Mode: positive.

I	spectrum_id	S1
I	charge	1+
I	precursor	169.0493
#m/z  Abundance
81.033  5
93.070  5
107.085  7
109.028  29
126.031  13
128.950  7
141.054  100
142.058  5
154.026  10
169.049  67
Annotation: C8H9O4+; most likely C8H8O4 as [M+H]+. No structure assigned. RT = 5.5 min.
Assigned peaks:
- 169.049 = C8H9O4+ precursor
- 141.054 = C7H9O3+ loss of CO
- 126.031 = C6H6O3+•
- 109.028 = C6H5O2+ loss of C2H4O2
- 81.033 = C5H5O+ loss of C3H4O3
Possible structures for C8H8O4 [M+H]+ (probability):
- 2,6-Dimethoxyquinone, COC1=CC(=O)C=C(OC)C1=O, p=30%
- 2,5-Dimethoxy-1,4-benzoquinone, COC1=CC(=O)C(OC)=CC1=O, p=17%
- 4,5-dimethoxycyclohexa-3,5-diene-1,2-dione, COC1=CC(=O)C(=O)C=C1OC, p=9%
- 3,5-dimethoxycyclohexa-3,5-diene-1,2-dione, COC1=CC(=O)C(=O)C(OC)=C1, p=5%
- none of these, p=39%

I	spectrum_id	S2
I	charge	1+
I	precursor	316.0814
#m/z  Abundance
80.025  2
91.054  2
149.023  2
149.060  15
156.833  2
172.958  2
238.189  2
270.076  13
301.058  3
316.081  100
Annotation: C16H14NO6+; most likely C16H13NO6 as [M+H]+. No structure assigned. RT = 5.5 min.
Assigned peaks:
- 316.081 = C16H14NO6+ precursor
- 301.058 = C15H11NO6+•
- 270.076 = C15H12NO4+ loss of CH2O2
- 149.060 = C9H9O2+
- 149.023 = C8H5O3+
- 91.054 = C7H7+
- 80.025 = C5H4O+•

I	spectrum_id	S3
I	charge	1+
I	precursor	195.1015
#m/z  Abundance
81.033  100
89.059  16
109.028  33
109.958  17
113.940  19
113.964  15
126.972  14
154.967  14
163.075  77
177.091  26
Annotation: C11H15O3+; most likely C11H14O3 as [M+H]+. No structure assigned. RT = 5.5 min.
Assigned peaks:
- 177.091 = C11H13O2+ loss of H2O
- 163.075 = C10H11O2+ loss of CH4O
- 109.028 = C6H5O2+ loss of C5H10O
- 81.033 = C5H5O+

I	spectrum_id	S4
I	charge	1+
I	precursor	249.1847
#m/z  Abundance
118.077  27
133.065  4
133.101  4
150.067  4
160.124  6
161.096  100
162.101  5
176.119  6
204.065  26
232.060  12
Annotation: C16H25O2+; most likely C16H24O2 as [M+H]+. No structure assigned. Class: Organooxygen compounds. RT = 5.5 min.
Assigned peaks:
- 161.096 = C11H13O+ loss of C5H12O
- 118.077 = C9H10+•

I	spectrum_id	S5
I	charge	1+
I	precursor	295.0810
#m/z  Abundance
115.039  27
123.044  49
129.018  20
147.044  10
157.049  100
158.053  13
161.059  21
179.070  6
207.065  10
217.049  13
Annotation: Ion formula C14H15O7+; adduct and structure open. RT = 5.6 min.
Assigned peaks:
- 217.049 = C12H9O4+ loss of C2H6O3
- 207.065 = C11H11O4+ loss of C3H4O3
- 179.070 = C10H11O3+
- 161.059 = C10H9O2+
- 157.049 = C7H9O4+
- 147.044 = C9H7O2+
- 129.018 = C5H5O4+
- 123.044 = C7H7O2+
- 115.039 = C5H7O3+

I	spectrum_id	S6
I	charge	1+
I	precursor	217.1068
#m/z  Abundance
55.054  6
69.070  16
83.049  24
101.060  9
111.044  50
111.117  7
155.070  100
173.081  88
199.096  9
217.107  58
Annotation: Ion formula C10H17O5+; adduct and structure open. RT = 5.6 min.
Assigned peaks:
- 217.107 = C10H17O5+ precursor
- 199.096 = C10H15O4+ loss of H2O
- 173.081 = C8H13O4+ loss of C2H4O
- 155.070 = C8H11O3+ loss of C2H6O2
- 111.117 = C8H15+
- 111.044 = C6H7O2+
- 101.060 = C5H9O2+
- 83.049 = C5H7O+
- 69.070 = C5H9+
- 55.054 = C4H7+

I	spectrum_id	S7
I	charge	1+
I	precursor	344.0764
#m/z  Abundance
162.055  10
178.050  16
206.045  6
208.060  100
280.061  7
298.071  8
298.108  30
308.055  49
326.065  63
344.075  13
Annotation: C17H14NO7+; most likely C17H13NO7 as [M+H]+. No structure assigned. RT = 5.6 min.
Assigned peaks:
- 344.075 = C17H14NO7+ precursor
- 326.065 = C17H12NO6+ loss of H2O
- 308.055 = C17H10NO5+ loss of 2 H2O
- 298.071 = C16H12NO5+ loss of CH2O2
- 280.061 = C16H10NO4+ loss of CH2O2 + H2O
- 208.060 = C10H10NO4+
- 206.045 = C10H8NO4+
- 178.050 = C9H8NO3+
- 162.055 = C9H8NO2+

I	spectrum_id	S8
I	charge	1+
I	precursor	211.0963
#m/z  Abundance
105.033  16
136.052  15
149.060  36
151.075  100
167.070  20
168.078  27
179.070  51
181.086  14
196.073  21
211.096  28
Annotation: Ion formula C11H15O4+; adduct and structure open. RT = 5.6 min.
Assigned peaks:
- 211.096 = C11H15O4+ precursor
- 196.073 = C10H12O4+•
- 181.086 = C10H13O3+ loss of CH2O
- 179.070 = C10H11O3+ loss of CH4O
- 168.078 = C9H12O3+•
- 167.070 = C9H11O3+ loss of C2H4O
- 151.075 = C9H11O2+ loss of C2H4O2
- 149.060 = C9H9O2+ loss of C2H6O2
- 136.052 = C8H8O2+•
- 105.033 = C7H5O+

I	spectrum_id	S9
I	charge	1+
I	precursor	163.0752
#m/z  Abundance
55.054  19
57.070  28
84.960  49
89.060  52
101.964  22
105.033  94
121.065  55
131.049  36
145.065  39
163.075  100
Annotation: Ion formula C10H11O2+; adduct and structure open. May be an in-source fragment. RT = 5.6 min.
Assigned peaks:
- 163.075 = C10H11O2+ precursor
- 145.065 = C10H9O+ loss of H2O
- 131.049 = C9H7O+ loss of CH4O
- 121.065 = C8H9O+ loss of C2H2O
- 105.033 = C7H5O+ loss of C3H6O
- 55.054 = C4H7+

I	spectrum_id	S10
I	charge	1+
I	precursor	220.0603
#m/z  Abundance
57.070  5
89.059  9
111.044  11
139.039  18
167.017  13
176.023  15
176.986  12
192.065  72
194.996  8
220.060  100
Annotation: Ion formula probably C11H10NO4+. RT = 5.6 min.
Assigned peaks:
- 220.060 = C11H10NO4+ precursor
- 192.065 = C10H10NO3+ loss of CO
- 139.039 = C7H7O3+ loss of C4H3NO
- 111.044 = C6H7O2+
Possible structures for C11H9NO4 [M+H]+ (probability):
- 4-hydroxy-8-methoxyquinoline-2-carboxylic acid, COc1cccc2c(O)cc(C(=O)O)nc12, p=7%
- 5,8-dihydroxy-2-(methylamino)naphthalene-1,4-dione, CNC1=CC(=O)c2c(O)ccc(O)c2C1=O, p=5%
- none of these, p=88%

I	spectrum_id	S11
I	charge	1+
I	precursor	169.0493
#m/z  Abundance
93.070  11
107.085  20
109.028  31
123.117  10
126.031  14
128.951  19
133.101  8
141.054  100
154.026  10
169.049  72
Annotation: C8H9O4+; most likely C8H8O4 as [M+H]+. No structure assigned. RT = 5.7 min.
Assigned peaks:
- 169.049 = C8H9O4+ precursor
- 141.054 = C7H9O3+ loss of CO
- 126.031 = C6H6O3+•
- 109.028 = C6H5O2+ loss of C2H4O2
Possible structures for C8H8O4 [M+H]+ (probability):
- 2,6-Dimethoxyquinone, COC1=CC(=O)C=C(OC)C1=O, p=16%
- 2,5-Dimethoxy-1,4-benzoquinone, COC1=CC(=O)C(OC)=CC1=O, p=10%
- 4,5-dimethoxycyclohexa-3,5-diene-1,2-dione, COC1=CC(=O)C(=O)C=C1OC, p=4%
- 3,5-dimethoxycyclohexa-3,5-diene-1,2-dione, COC1=CC(=O)C(=O)C(OC)=C1, p=4%
- none of these, p=66%

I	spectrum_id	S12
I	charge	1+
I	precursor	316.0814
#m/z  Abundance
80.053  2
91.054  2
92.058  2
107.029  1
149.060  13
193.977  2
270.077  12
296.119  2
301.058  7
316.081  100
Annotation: C16H14NO6+; most likely C16H13NO6 as [M+H]+. No structure assigned. RT = 5.7 min.
Assigned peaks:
- 316.081 = C16H14NO6+ precursor
- 301.058 = C15H11NO6+•
- 270.077 = C15H12NO4+ loss of CH2O2
- 149.060 = C9H9O2+
- 91.054 = C7H7+

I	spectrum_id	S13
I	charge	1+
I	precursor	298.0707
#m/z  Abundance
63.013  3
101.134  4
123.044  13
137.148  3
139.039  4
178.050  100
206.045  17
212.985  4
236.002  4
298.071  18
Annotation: C16H12NO5+; most likely C16H11NO5 as [M+H]+. No structure assigned. RT = 5.7 min.
Assigned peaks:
- 298.071 = C16H12NO5+ precursor
- 206.045 = C10H8NO4+ loss of C6H4O
- 178.050 = C9H8NO3+
- 123.044 = C7H7O2+
Possible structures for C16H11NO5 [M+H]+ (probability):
- O=C(c1ccc(O)c(O)c1)c1nccc2cc(O)c(O)cc12, p=43%
- N#CC(=Cc1ccc(O)c(O)c1)C(=O)c1ccc(O)c(O)c1, p=19%
- none of these, p=38%

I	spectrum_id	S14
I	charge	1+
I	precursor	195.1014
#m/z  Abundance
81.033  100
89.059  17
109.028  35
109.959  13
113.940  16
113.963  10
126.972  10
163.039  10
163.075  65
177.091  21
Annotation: C11H15O3+; most likely C11H14O3 as [M+H]+. No structure assigned. RT = 5.7 min.
Assigned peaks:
- 177.091 = C11H13O2+ loss of H2O
- 163.075 = C10H11O2+ loss of CH4O
- 109.028 = C6H5O2+ loss of C5H10O
- 81.033 = C5H5O+

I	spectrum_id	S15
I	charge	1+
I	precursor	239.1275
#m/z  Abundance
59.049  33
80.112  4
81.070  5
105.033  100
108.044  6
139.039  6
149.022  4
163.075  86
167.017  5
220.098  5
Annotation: C13H19O4+; most likely C13H18O4 as [M+H]+. No structure assigned. RT = 5.7 min.
Assigned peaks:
- 163.075 = C10H11O2+ loss of C3H8O2
- 139.039 = C7H7O3+
- 105.033 = C7H5O+
- 81.070 = C6H9+
- 59.049 = C3H7O+
Possible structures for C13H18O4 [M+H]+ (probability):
- 2-[2-(2-methoxyethoxy)ethoxy]-1-phenylethanone, COCCOCCOCC(=O)c1ccccc1, p=14%
- 1-(2-hydroxypropoxy)propan-2-yl benzoate, CC(O)COCC(C)OC(=O)c1ccccc1, p=9%
- none of these, p=77%

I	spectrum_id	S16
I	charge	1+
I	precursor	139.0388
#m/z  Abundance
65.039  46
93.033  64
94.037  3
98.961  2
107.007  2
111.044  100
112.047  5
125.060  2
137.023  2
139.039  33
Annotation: Ion formula C7H7O3+; adduct and structure open. RT = 5.7 min.
Assigned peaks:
- 139.039 = C7H7O3+ precursor
- 111.044 = C6H7O2+ loss of CO
- 93.033 = C6H5O+ loss of CH2O2
- 65.039 = C5H5+ loss of C2H2O3

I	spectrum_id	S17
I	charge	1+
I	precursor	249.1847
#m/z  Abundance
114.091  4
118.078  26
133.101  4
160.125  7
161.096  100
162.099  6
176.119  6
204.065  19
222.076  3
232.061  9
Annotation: C16H25O2+; most likely C16H24O2 as [M+H]+. No structure assigned. Class: Organooxygen compounds. RT = 5.7 min.
Assigned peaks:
- 161.096 = C11H13O+ loss of C5H12O
- 133.101 = C10H13+
- 118.078 = C9H10+•

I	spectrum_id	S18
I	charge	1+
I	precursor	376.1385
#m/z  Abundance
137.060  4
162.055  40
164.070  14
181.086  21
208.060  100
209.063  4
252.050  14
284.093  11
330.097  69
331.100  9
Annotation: Ion formula C19H22NO7+; adduct and structure open. RT = 5.7 min.
Assigned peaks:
- 330.097 = C17H16NO6+ loss of C2H6O
- 284.093 = C16H14NO4+ loss of C3H8O3
- 252.050 = C11H10NO6+
- 208.060 = C10H10NO4+
- 181.086 = C10H13O3+
- 164.070 = C9H10NO2+
- 162.055 = C9H8NO2+
- 137.060 = C8H9O2+

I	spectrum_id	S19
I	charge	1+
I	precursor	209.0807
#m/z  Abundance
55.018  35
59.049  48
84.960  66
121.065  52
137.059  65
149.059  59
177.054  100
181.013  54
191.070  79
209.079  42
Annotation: Ion formula C11H13O4+; adduct and structure open. RT = 5.8 min.
Assigned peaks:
- 209.079 = C11H13O4+ precursor
- 191.070 = C11H11O3+ loss of H2O
- 177.054 = C10H9O3+ loss of CH4O
- 149.059 = C9H9O2+ loss of C2H4O2
- 137.059 = C8H9O2+ loss of C3H4O2
- 121.065 = C8H9O+ loss of C3H4O3
- 59.049 = C3H7O+
- 55.018 = C3H3O+
Possible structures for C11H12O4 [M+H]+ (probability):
- Sinapaldehyde, COc1cc(C=CC=O)cc(OC)c1O, p=19%
- Methyl ferulate, COC(=O)C=Cc1ccc(O)c(OC)c1, p=6%
- none of these, p=75%

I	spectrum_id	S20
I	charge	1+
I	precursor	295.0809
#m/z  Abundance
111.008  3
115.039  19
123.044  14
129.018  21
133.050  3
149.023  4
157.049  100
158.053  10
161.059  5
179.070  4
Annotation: Ion formula probably C14H15O7+. RT = 5.8 min.
Assigned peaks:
- 161.059 = C10H9O2+
- 157.049 = C7H9O4+
- 149.023 = C8H5O3+
- 129.018 = C5H5O4+
- 123.044 = C7H7O2+
- 115.039 = C5H7O3+

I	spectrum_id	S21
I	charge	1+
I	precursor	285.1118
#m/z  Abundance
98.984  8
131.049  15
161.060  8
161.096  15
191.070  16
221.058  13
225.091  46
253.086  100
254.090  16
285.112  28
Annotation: Ion formula C17H17O4+; adduct and structure open. RT = 5.8 min.
Assigned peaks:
- 285.112 = C17H17O4+ precursor
- 253.086 = C16H13O3+ loss of CH4O
- 225.091 = C15H13O2+ loss of C2H4O2
- 191.070 = C11H11O3+ loss of C6H6O
- 161.096 = C11H13O+
- 161.060 = C10H9O2+
- 131.049 = C9H7O+

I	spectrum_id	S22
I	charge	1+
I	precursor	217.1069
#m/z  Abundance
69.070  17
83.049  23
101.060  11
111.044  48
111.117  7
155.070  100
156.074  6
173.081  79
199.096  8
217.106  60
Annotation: Ion formula C10H17O5+; adduct and structure open. RT = 5.8 min.
Assigned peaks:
- 217.106 = C10H17O5+ precursor
- 199.096 = C10H15O4+ loss of H2O
- 173.081 = C8H13O4+ loss of C2H4O
- 155.070 = C8H11O3+ loss of C2H6O2
- 111.117 = C8H15+
- 111.044 = C6H7O2+
- 101.060 = C5H9O2+
- 83.049 = C5H7O+
- 69.070 = C5H9+

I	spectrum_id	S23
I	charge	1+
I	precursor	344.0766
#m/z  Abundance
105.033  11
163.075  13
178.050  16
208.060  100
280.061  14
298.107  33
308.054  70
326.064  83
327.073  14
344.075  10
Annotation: C17H14NO7+; most likely C17H13NO7 as [M+H]+. No structure assigned. RT = 5.8 min.
Assigned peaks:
- 344.075 = C17H14NO7+ precursor
- 327.073 = C17H13NO6+•
- 326.064 = C17H12NO6+ loss of H2O
- 308.054 = C17H10NO5+ loss of 2 H2O
- 280.061 = C16H10NO4+ loss of CH2O2 + H2O
- 208.060 = C10H10NO4+
- 178.050 = C9H8NO3+
- 105.033 = C7H5O+

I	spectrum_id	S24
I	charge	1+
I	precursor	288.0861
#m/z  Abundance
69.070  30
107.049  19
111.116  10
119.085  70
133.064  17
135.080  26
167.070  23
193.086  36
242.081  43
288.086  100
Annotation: Ion formula probably C15H14NO5+. RT = 5.8 min.
Assigned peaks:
- 288.086 = C15H14NO5+ precursor
- 242.081 = C14H12NO3+ loss of CH2O2
- 167.070 = C9H11O3+
- 135.080 = C9H11O+
- 133.064 = C9H9O+
- 119.085 = C9H11+
- 107.049 = C7H7O+
- 69.070 = C5H9+

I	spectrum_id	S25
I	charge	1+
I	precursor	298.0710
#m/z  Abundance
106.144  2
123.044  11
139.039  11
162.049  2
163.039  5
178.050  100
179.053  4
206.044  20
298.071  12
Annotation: C16H12NO5+; most likely C16H11NO5 as [M+H]+. No structure assigned. RT = 5.9 min.
Assigned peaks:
- 298.071 = C16H12NO5+ precursor
- 206.044 = C10H8NO4+ loss of C6H4O
- 178.050 = C9H8NO3+
- 163.039 = C9H7O3+
- 139.039 = C7H7O3+
- 123.044 = C7H7O2+
Possible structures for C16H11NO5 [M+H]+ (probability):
- O=C(c1ccc(O)c(O)c1)c1nccc2cc(O)c(O)cc12, p=43%
- N#CC(=Cc1ccc(O)c(O)c1)C(=O)c1ccc(O)c(O)c1, p=19%
- none of these, p=38%

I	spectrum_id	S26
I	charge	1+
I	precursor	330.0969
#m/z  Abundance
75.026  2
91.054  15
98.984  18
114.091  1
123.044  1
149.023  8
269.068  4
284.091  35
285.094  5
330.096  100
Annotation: C17H16NO6+; most likely C17H15NO6 as [M+H]+. No structure assigned. RT = 5.9 min.
Assigned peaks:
- 330.096 = C17H16NO6+ precursor
- 284.091 = C16H14NO4+ loss of CH2O2
- 269.068 = C15H11NO4+•
- 149.023 = C8H5O3+
- 91.054 = C7H7+

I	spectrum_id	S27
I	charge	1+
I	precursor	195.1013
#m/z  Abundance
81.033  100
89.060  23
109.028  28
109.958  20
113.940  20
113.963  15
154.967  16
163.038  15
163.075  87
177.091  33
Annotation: C11H15O3+; most likely C11H14O3 as [M+H]+. No structure assigned. RT = 5.9 min.
Assigned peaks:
- 177.091 = C11H13O2+ loss of H2O
- 163.075 = C10H11O2+ loss of CH4O
- 109.028 = C6H5O2+ loss of C5H10O
- 81.033 = C5H5O+

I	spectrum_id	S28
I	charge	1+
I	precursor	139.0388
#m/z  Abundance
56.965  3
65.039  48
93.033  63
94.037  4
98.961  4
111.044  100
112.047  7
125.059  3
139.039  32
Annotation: Ion formula C7H7O3+; adduct and structure open. RT = 5.9 min.
Assigned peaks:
- 139.039 = C7H7O3+ precursor
- 111.044 = C6H7O2+ loss of CO
- 93.033 = C6H5O+ loss of CH2O2
- 65.039 = C5H5+ loss of C2H2O3

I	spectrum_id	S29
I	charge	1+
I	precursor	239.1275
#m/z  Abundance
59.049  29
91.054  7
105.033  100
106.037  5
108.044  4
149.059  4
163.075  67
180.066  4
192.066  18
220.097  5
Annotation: C13H19O4+; most likely C13H18O4 as [M+H]+. No structure assigned. RT = 5.9 min.
Assigned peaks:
- 163.075 = C10H11O2+ loss of C3H8O2
- 105.033 = C7H5O+
- 91.054 = C7H7+
- 59.049 = C3H7O+
Possible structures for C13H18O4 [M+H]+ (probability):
- 2-[2-(2-methoxyethoxy)ethoxy]-1-phenylethanone, COCCOCCOCC(=O)c1ccccc1, p=14%
- 1-(2-hydroxypropoxy)propan-2-yl benzoate, CC(O)COCC(C)OC(=O)c1ccccc1, p=9%
- none of these, p=77%

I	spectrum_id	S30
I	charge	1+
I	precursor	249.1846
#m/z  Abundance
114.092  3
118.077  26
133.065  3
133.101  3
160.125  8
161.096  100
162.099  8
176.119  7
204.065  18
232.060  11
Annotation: C16H25O2+; most likely C16H24O2 as [M+H]+. No structure assigned. Class: Organooxygen compounds. RT = 5.9 min.
Assigned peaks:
- 161.096 = C11H13O+ loss of C5H12O
- 118.077 = C9H10+•

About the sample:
Organisms in the study include: Aspergillaceae sp., Meruliaceae sp.
MS platform: Q Exactive Plus
Material: unwetted wood shavings
Extract: 50/50 methanol/water
Study: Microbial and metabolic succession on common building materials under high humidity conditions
Keywords: metabolomics, built environment, wood
Accession: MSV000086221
